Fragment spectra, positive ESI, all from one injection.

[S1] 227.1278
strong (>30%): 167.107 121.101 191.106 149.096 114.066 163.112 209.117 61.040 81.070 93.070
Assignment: The ion is best explained as C12H19O4+. Eluted at 2.4 min.
Fragment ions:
m/z 209.117 C12H17O3+ (loss of H2O)
m/z 191.106 C12H15O2+ (loss of 2 H2O)
m/z 167.107 C10H15O2+ (loss of C2H4O2)
m/z 163.112 C11H15O+ (loss of CH2O2 + H2O)
m/z 149.096 C10H13O+ (loss of C2H6O3)
m/z 121.101 C9H13+
m/z 93.070 C7H9+
m/z 81.070 C6H9+

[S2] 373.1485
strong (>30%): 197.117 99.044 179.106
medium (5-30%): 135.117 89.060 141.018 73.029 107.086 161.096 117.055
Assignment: Ion C17H25O9+, likely [M+H]+ of C17H24O9; structure open. (p = 0.95). Eluted at 2.4 min.
Structure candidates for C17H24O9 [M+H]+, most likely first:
CC1(C)CC(OC2OC(C(=O)O)C(O)C(O)C2O)CC2(C)OC(=O)C=C12 (in silico): 0.18
something else: 0.82
Fragment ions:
m/z 197.117 C11H17O3+
m/z 179.106 C11H15O2+
m/z 161.096 C11H13O+
m/z 141.018 C6H5O4+
m/z 135.117 C10H15+
m/z 117.055 C5H9O3+
m/z 107.086 C8H11+
m/z 99.044 C5H7O2+
m/z 89.060 C4H9O2+
m/z 73.029 C3H5O2+

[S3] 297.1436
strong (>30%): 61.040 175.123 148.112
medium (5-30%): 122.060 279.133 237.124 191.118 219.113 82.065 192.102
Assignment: Ion C14H21N2O5+, likely [M+H]+ of C14H20N2O5; structure open. (p = 0.77). Eluted at 2.4 min.
Structure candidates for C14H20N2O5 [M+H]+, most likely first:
CC(=O)NC(CCCCn1c(C=O)ccc1CO)C(=O)O (in silico): 0.07
CC(=O)OCc1ccc(C=O)n1CCCCC(N)C(=O)O (in silico): 0.03
something else: 0.90
Fragment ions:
m/z 279.133 C14H19N2O4+ (loss of H2O)
m/z 237.124 C12H17N2O3+ (loss of C2H4O2)
m/z 219.113 C12H15N2O2+ (loss of C2H6O3)
m/z 192.102 C11H14NO2+
m/z 191.118 C11H15N2O+
m/z 175.123 C11H15N2+
m/z 148.112 C10H14N+
m/z 122.060 C7H8NO+
m/z 82.065 C5H8N+

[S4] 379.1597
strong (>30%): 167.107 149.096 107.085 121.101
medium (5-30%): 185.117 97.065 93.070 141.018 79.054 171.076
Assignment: Ion formula C16H27O10+; adduct and structure open. (p = 0.98). Eluted at 2.4 min.
Fragment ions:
m/z 185.117 C10H17O3+
m/z 167.107 C10H15O2+
m/z 149.096 C10H13O+
m/z 141.018 C6H5O4+
m/z 121.101 C9H13+
m/z 107.085 C8H11+
m/z 97.065 C6H9O+
m/z 93.070 C7H9+
m/z 79.054 C6H7+

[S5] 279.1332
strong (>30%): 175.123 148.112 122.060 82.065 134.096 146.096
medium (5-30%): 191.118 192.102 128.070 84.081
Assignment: Best ion formula, uncertain: C14H19N2O4+. (p = 0.52). Eluted at 2.4 min.
Fragment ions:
m/z 192.102 C11H14NO2+ (loss of C3H5NO2)
m/z 191.118 C11H15N2O+ (loss of C3H4O3)
m/z 175.123 C11H15N2+
m/z 148.112 C10H14N+
m/z 146.096 C10H12N+
m/z 134.096 C9H12N+
m/z 128.070 C6H10NO2+
m/z 122.060 C7H8NO+
m/z 84.081 C5H10N+
m/z 82.065 C5H8N+

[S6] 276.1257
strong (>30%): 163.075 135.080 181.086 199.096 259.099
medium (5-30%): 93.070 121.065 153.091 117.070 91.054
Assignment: Ion formula C12H22NO4S+; adduct and structure open. (p = 0.99). Eluted at 2.5 min.
Fragment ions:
m/z 259.099 C12H19O4S+ (loss of NH3)
m/z 199.096 C10H15O4+ (loss of C2H7NS)
m/z 181.086 C10H13O3+ (loss of C2H9NOS)
m/z 163.075 C10H11O2+
m/z 153.091 C9H13O2+
m/z 135.080 C9H11O+
m/z 121.065 C8H9O+
m/z 117.070 C9H9+
m/z 93.070 C7H9+
m/z 91.054 C7H7+

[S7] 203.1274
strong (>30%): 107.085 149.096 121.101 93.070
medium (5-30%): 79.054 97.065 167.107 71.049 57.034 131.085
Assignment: Ion C10H19O4+, likely [M+H]+ of C10H18O4; structure open. (p = 0.96). Eluted at 2.5 min.
Fragment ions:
m/z 167.107 C10H15O2+ (loss of 2 H2O)
m/z 149.096 C10H13O+ (loss of 3 H2O)
m/z 131.085 C10H11+ (loss of H8O4)
m/z 121.101 C9H13+ (loss of CH6O4)
m/z 107.085 C8H11+ (loss of C2H8O4)
m/z 97.065 C6H9O+
m/z 93.070 C7H9+
m/z 79.054 C6H7+
m/z 71.049 C4H7O+
m/z 57.034 C3H5O+

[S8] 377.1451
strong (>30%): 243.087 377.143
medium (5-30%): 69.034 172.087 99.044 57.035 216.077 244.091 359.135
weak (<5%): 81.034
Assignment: Putatively Riboflavin (C17H20N4O6, [M+H]+): Cc1cc2nc3c(=O)[nH]c(=O)nc-3n(CC(O)C(O)C(O)CO)c2cc1C. Class: Pteridines and derivatives. Eluted at 2.5 min.
Fragment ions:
m/z 377.143 precursor
m/z 359.135 C17H19N4O5+ (loss of H2O)
m/z 216.077 C11H10N3O2+
m/z 172.087 C10H10N3+
m/z 99.044 C5H7O2+
m/z 81.034 C5H5O+
m/z 69.034 C4H5O+

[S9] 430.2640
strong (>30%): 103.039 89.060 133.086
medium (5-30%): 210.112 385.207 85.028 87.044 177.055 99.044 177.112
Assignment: Ion formula C18H40NO10+; adduct and structure open. (p = 0.97). Eluted at 2.5 min.
Fragment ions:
m/z 385.207 C16H33O10+ (loss of C2H7N)
m/z 210.112 C11H16NO3+
m/z 177.112 C8H17O4+
m/z 177.055 C10H9O3+
m/z 133.086 C6H13O3+
m/z 103.039 C4H7O3+
m/z 99.044 C5H7O2+
m/z 89.060 C4H9O2+
m/z 87.044 C4H7O2+
m/z 85.028 C4H5O2+

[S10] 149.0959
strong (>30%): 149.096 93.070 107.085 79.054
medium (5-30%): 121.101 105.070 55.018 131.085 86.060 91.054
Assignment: Ion formula C10H13O+; adduct and structure open. (p = 1.00). Eluted at 2.5 min.
Fragment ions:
m/z 149.096 precursor
m/z 131.085 C10H11+ (loss of H2O)
m/z 121.101 C9H13+ (loss of CO)
m/z 107.085 C8H11+ (loss of C2H2O)
m/z 105.070 C8H9+ (loss of C2H4O)
m/z 93.070 C7H9+ (loss of C3H4O)
m/z 91.054 C7H7+ (loss of C3H6O)
m/z 79.054 C6H7+ (loss of C4H6O)
m/z 55.018 C3H3O+ (loss of C7H10)

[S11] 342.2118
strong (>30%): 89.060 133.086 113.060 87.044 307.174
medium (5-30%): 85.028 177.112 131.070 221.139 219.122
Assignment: Ion C14H32NO8+, likely [M+NH4]+ of C14H28O8; structure open. Class: Organooxygen compounds. (p = 0.98). Eluted at 2.5 min.
Fragment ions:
m/z 307.174 C14H27O7+ (loss of H2O + NH3)
m/z 221.139 C10H21O5+
m/z 177.112 C8H17O4+
m/z 133.086 C6H13O3+
m/z 131.070 C6H11O3+
m/z 113.060 C6H9O2+
m/z 89.060 C4H9O2+
m/z 87.044 C4H7O2+
m/z 85.028 C4H5O2+

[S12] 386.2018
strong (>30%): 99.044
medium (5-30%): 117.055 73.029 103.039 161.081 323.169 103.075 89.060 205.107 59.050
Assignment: Ion C15H32NO10+, likely [M+NH4]+ of C15H28O10; structure open. Class: Carboxylic acids and derivatives. (p = 0.93). Eluted at 2.5 min.
Fragment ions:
m/z 323.169 C14H27O8+ (loss of CH5NO2)
m/z 205.107 C9H17O5+
m/z 161.081 C7H13O4+
m/z 117.055 C5H9O3+
m/z 103.075 C5H11O2+
m/z 103.039 C4H7O3+
m/z 99.044 C5H7O2+
m/z 89.060 C4H9O2+
m/z 73.029 C3H5O2+
m/z 59.050 C3H7O+

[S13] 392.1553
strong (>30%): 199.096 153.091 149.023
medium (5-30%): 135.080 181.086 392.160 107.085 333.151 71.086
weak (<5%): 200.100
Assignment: Ion C16H26NO10+, likely [M+NH4]+ of C16H22O10; structure open. (p = 0.99). Eluted at 2.5 min.
Fragment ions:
m/z 199.096 C10H15O4+
m/z 181.086 C10H13O3+
m/z 153.091 C9H13O2+
m/z 149.023 C8H5O3+
m/z 135.080 C9H11O+
m/z 107.085 C8H11+
m/z 71.086 C5H11+

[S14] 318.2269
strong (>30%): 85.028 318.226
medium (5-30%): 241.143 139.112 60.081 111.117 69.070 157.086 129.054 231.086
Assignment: Level 3: CAR 9:0;O | C16H31NO5 | [M+H]+. Eluted at 2.5 min.
Fragment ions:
m/z 318.226 precursor
m/z 241.143 C13H21O4+ (loss of C3H11NO)
m/z 157.086 C8H13O3+
m/z 139.112 C9H15O+
m/z 129.054 C6H9O3+
m/z 111.117 C8H15+
m/z 85.028 C4H5O2+
m/z 69.070 C5H9+
m/z 60.081 C3H10N+

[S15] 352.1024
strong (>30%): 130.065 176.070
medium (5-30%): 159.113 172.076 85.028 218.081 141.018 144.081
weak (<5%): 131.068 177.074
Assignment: Ion C16H18NO8+, likely [M+H]+ of C16H17NO8; structure open. (p = 1.00). Eluted at 2.5 min.
Structure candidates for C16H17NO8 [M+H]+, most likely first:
O=C(O)Cc1cn(C2OC(C(=O)O)C(O)C(O)C2O)c2ccccc12 (in silico): 0.19
Indolylacetylglucuronide, O=C(Cc1c[nH]c2ccccc12)OC1OC(C(=O)O)C(O)C(O)C1O: 0.04
something else: 0.77
Fragment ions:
m/z 218.081 C12H12NO3+
m/z 176.070 C10H10NO2+
m/z 172.076 C11H10NO+
m/z 144.081 C10H10N+
m/z 141.018 C6H5O4+
m/z 130.065 C9H8N+
m/z 85.028 C4H5O2+

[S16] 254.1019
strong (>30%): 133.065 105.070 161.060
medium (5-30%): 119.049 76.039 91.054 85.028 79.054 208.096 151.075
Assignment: Ion C12H16NO5+, likely [M+H]+ of C12H15NO5; structure open. Class: Carboxylic acids and derivatives. (p = 0.81). Eluted at 2.6 min.
Fragment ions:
m/z 208.096 C11H14NO3+ (loss of CH2O2)
m/z 161.060 C10H9O2+ (loss of C2H7NO3)
m/z 151.075 C9H11O2+
m/z 133.065 C9H9O+
m/z 119.049 C8H7O+
m/z 105.070 C8H9+
m/z 91.054 C7H7+
m/z 85.028 C4H5O2+
m/z 79.054 C6H7+
m/z 76.039 C2H6NO2+

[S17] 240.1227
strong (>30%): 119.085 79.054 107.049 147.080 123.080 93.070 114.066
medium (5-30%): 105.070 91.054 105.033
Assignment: Ion formula C12H18NO4+; adduct and structure open. Class: Carboxylic acids and derivatives. (p = 1.00). Eluted at 2.6 min.
Fragment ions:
m/z 147.080 C10H11O+ (loss of C2H7NO3)
m/z 123.080 C8H11O+
m/z 119.085 C9H11+
m/z 107.049 C7H7O+
m/z 105.070 C8H9+
m/z 105.033 C7H5O+
m/z 93.070 C7H9+
m/z 91.054 C7H7+
m/z 79.054 C6H7+

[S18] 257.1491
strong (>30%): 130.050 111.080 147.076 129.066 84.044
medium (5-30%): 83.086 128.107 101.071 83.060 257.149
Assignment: Ion C12H21N2O4+, likely [M+H]+ of C12H20N2O4; structure open. Class: Carboxylic acids and derivatives. (p = 0.73). Eluted at 2.6 min.
Structure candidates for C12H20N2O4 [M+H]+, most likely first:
N(2)-[(2E)-3-methylhex-2-enoyl]-glutamine, CCCC(C)=CC(=O)NC(CCC(N)=O)C(=O)O: 0.17
5-amino-2-(hept-2-enoylamino)-5-oxopentanoic acid, CCCCC=CC(=O)NC(CCC(N)=O)C(=O)O (in silico): 0.06
something else: 0.77
Fragment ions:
m/z 257.149 precursor
m/z 147.076 C5H11N2O3+
m/z 130.050 C5H8NO3+
m/z 129.066 C5H9N2O2+
m/z 128.107 C7H14NO+
m/z 111.080 C7H11O+
m/z 101.071 C4H9N2O+
m/z 84.044 C4H6NO+
m/z 83.086 C6H11+
m/z 83.060 C4H7N2+

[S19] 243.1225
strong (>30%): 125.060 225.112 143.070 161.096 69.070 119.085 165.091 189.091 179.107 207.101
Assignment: Ion formula C12H19O5+; adduct and structure open. (p = 1.00). Eluted at 2.6 min.
Fragment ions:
m/z 225.112 C12H17O4+ (loss of H2O)
m/z 207.101 C12H15O3+ (loss of 2 H2O)
m/z 189.091 C12H13O2+ (loss of 3 H2O)
m/z 179.107 C11H15O2+ (loss of CH2O2 + H2O)
m/z 165.091 C10H13O2+ (loss of C2H6O3)
m/z 161.096 C11H13O+ (loss of CH6O4)
m/z 143.070 C7H11O3+
m/z 125.060 C7H9O2+
m/z 119.085 C9H11+
m/z 69.070 C5H9+

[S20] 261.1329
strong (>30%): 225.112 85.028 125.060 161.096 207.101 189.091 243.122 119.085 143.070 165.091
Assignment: Ion formula C12H21O6+; adduct and structure open. (p = 0.99). Eluted at 2.6 min.
Fragment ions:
m/z 243.122 C12H19O5+ (loss of H2O)
m/z 225.112 C12H17O4+ (loss of 2 H2O)
m/z 207.101 C12H15O3+ (loss of 3 H2O)
m/z 189.091 C12H13O2+ (loss of H8O4)
m/z 165.091 C10H13O2+ (loss of C2H8O4)
m/z 161.096 C11H13O+
m/z 143.070 C7H11O3+
m/z 125.060 C7H9O2+
m/z 119.085 C9H11+
m/z 85.028 C4H5O2+

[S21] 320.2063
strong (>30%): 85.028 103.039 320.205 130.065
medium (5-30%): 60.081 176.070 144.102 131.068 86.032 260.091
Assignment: CAR 8:0;O2, C15H29NO6, [M+H]+; acylcarnitine by its class-specific fragments. Eluted at 2.6 min.
Fragment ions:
m/z 320.205 precursor
m/z 176.070 C10H10NO2+
m/z 144.102 C7H14NO2+
m/z 130.065 C9H8N+
m/z 103.039 C4H7O3+
m/z 85.028 C4H5O2+
m/z 60.081 C3H10N+

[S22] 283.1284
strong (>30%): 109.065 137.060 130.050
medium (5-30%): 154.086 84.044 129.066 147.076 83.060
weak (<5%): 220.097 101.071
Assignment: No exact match. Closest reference: a known compound, CC=CC=CC(=O)NC(CCC(N)=O)C(=O)O ([M+H]+ 241.1183), shifted by +42.0106 (+C2H2O). That gives C13H18N2O5 ([M+H]+). Treat the relationship as a lead only. Eluted at 2.6 min.
Fragment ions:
m/z 154.086 C8H12NO2+
m/z 147.076 C5H11N2O3+
m/z 137.060 C8H9O2+
m/z 130.050 C5H8NO3+
m/z 129.066 C5H9N2O2+
m/z 109.065 C7H9O+
m/z 101.071 C4H9N2O+
m/z 84.044 C4H6NO+
m/z 83.060 C4H7N2+

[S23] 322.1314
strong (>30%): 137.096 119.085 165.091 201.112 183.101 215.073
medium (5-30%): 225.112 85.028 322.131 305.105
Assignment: Ion C13H24NO6S+, likely [M+H]+ of C13H23NO6S; structure open. (p = 0.98). Eluted at 2.6 min.
Structure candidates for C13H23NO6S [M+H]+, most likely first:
NC(CSC(CCCCCCC(=O)O)CC(=O)O)C(=O)O (in silico): 0.11
something else: 0.89
Fragment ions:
m/z 322.131 precursor
m/z 305.105 C13H21O6S+ (loss of NH3)
m/z 225.112 C12H17O4+ (loss of CH7NO2S)
m/z 215.073 C10H15O3S+
m/z 201.112 C10H17O4+
m/z 183.101 C10H15O3+
m/z 165.091 C10H13O2+
m/z 137.096 C9H13O+
m/z 119.085 C9H11+
m/z 85.028 C4H5O2+

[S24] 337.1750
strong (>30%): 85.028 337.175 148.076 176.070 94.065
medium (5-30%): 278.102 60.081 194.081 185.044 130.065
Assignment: Ion C17H25N2O5+, likely [M+H]+ of C17H24N2O5; structure open. (p = 0.90). Eluted at 2.6 min.
Structure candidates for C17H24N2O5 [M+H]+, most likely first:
C[N+](C)(C)CC(CC(=O)[O-])OC(=O)CCC(=O)Nc1ccccc1 (in silico): 0.22
something else: 0.78
Fragment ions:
m/z 337.175 precursor
m/z 278.102 C14H16NO5+ (loss of C3H9N)
m/z 194.081 C10H12NO3+
m/z 185.044 C8H9O5+
m/z 176.070 C10H10NO2+
m/z 148.076 C9H10NO+
m/z 130.065 C9H8N+
m/z 94.065 C6H8N+
m/z 85.028 C4H5O2+
m/z 60.081 C3H10N+

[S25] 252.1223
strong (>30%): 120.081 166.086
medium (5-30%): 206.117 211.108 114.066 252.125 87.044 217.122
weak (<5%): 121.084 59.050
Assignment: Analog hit: Phe-C4:0 | CCCC(=O)NC(Cc1ccccc1)C(=O)O | [M+H]+ | delta +15.9949 | +O. So [M+H]+ of C13H17NO4. The scaffold is a hypothesis. Eluted at 2.6 min.
Fragment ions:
m/z 252.125 precursor
m/z 206.117 C12H16NO2+ (loss of CH2O2)
m/z 166.086 C9H12NO2+ (loss of C4H6O2)
m/z 120.081 C8H10N+
m/z 87.044 C4H7O2+

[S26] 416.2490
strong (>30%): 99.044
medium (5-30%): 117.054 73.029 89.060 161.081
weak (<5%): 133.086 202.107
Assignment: Ion C17H38NO10+, likely [M+NH4]+ of C17H34O10; structure open. (p = 0.90). Eluted at 2.6 min.
Structure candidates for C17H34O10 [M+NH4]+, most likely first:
O=C(O)CCOCCOCCOCCOCCOCCOCCOCCO: 0.26
O=C(CCOCCOCCOCCOCCOCCOCCO)OCCO (in silico): 0.05
O=C(CCOCCOCCOCCOCCO)OCCOCCOCCO (in silico): 0.03
something else: 0.66
Fragment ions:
m/z 202.107 C9H16NO4+
m/z 161.081 C7H13O4+
m/z 133.086 C6H13O3+
m/z 117.054 C5H9O3+
m/z 99.044 C5H7O2+
m/z 89.060 C4H9O2+
m/z 73.029 C3H5O2+

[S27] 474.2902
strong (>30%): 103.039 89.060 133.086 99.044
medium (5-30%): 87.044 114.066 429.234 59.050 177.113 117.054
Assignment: Ion C20H44NO11+, likely [M+NH4]+ of C20H40O11; structure open. (p = 0.93). Eluted at 2.7 min.
Structure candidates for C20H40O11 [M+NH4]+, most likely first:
CCOC(=O)COCCOCCOCCOCCOCCOCCOCCOCCO (in silico): 0.19
something else: 0.81
Fragment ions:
m/z 429.234 C18H37O11+ (loss of C2H7N)
m/z 177.113 C8H17O4+
m/z 133.086 C6H13O3+
m/z 117.054 C5H9O3+
m/z 103.039 C4H7O3+
m/z 99.044 C5H7O2+
m/z 89.060 C4H9O2+
m/z 87.044 C4H7O2+
m/z 59.050 C3H7O+

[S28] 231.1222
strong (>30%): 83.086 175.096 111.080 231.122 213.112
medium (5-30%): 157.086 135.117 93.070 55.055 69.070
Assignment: Ion C11H19O5+, likely [M+H]+ of C11H18O5; structure open. (p = 0.85). Eluted at 2.7 min.
Structure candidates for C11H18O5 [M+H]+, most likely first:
8-(oxiran-2-ylmethoxy)-8-oxooctanoic acid, O=C(O)CCCCCCC(=O)OCC1CO1: 0.28
something else: 0.72
Fragment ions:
m/z 231.122 precursor
m/z 213.112 C11H17O4+ (loss of H2O)
m/z 175.096 C8H15O4+ (loss of C3H4O)
m/z 157.086 C8H13O3+ (loss of C3H6O2)
m/z 135.117 C10H15+ (loss of CH4O5)
m/z 111.080 C7H11O+
m/z 93.070 C7H9+
m/z 83.086 C6H11+
m/z 69.070 C5H9+
m/z 55.055 C4H7+

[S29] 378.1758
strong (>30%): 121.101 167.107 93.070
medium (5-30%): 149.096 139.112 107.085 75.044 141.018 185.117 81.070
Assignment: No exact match. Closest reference: [(2S,3R,4S,5S,6R)-3,4,5-trihydroxy-6-(hydroxymethyl)oxan-2-yl] (2E,6E)-8-hydroxy-2,6-dimethylocta-2,6-dienoate, CC(=CCO)CCC=C(C)C(=O)OC1OC(CO)C(O)C(O)C1O ([M+NH4]+ 364.1966), shifted by +13.9793 (+O -H2). Formula C16H24O9, [M+NH4]+. Probably CH2 oxidized to a carbonyl; the site is not known. The formula is firmer than the structure. Eluted at 2.7 min.
Fragment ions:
m/z 185.117 C10H17O3+
m/z 167.107 C10H15O2+
m/z 149.096 C10H13O+
m/z 141.018 C6H5O4+
m/z 139.112 C9H15O+
m/z 121.101 C9H13+
m/z 107.085 C8H11+
m/z 93.070 C7H9+
m/z 81.070 C6H9+
m/z 75.044 C3H7O2+

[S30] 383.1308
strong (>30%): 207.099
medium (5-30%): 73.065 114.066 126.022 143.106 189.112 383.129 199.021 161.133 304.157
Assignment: Ion C16H24NaO9+, likely [M+Na]+ of C16H24O9; structure open. (p = 0.99). Eluted at 2.7 min.
Structure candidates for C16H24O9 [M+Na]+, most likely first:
CC(=CC1C(C(=O)OC2OC(C(=O)O)C(O)C(O)C2O)C1(C)C)CO: 0.10
CC(=CCO)CCC=C(C)C(=O)OC1OC(C(=O)O)C(O)C(O)C1O (in silico): 0.04
something else: 0.86
Fragment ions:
m/z 383.129 precursor
m/z 207.099 C10H16NaO3+
m/z 199.021 C6H8NaO6+
m/z 189.112 C9H17O4+
m/z 161.133 C12H17+
m/z 143.106 C8H15O2+
m/z 73.065 C4H9O+

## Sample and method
Organism: Homo sapiens
Mass spectrometer: Q Exactive
Preparation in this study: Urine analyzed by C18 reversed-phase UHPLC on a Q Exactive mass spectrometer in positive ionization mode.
Material: urine
Clinical group: type 1 diabetes
Method: C18 RP-UHPLC positive mode, Q Exactive
Data set: SEED Grants - - Urine
Tags: GNPS, Urine, SEED Grants, Metabolomics
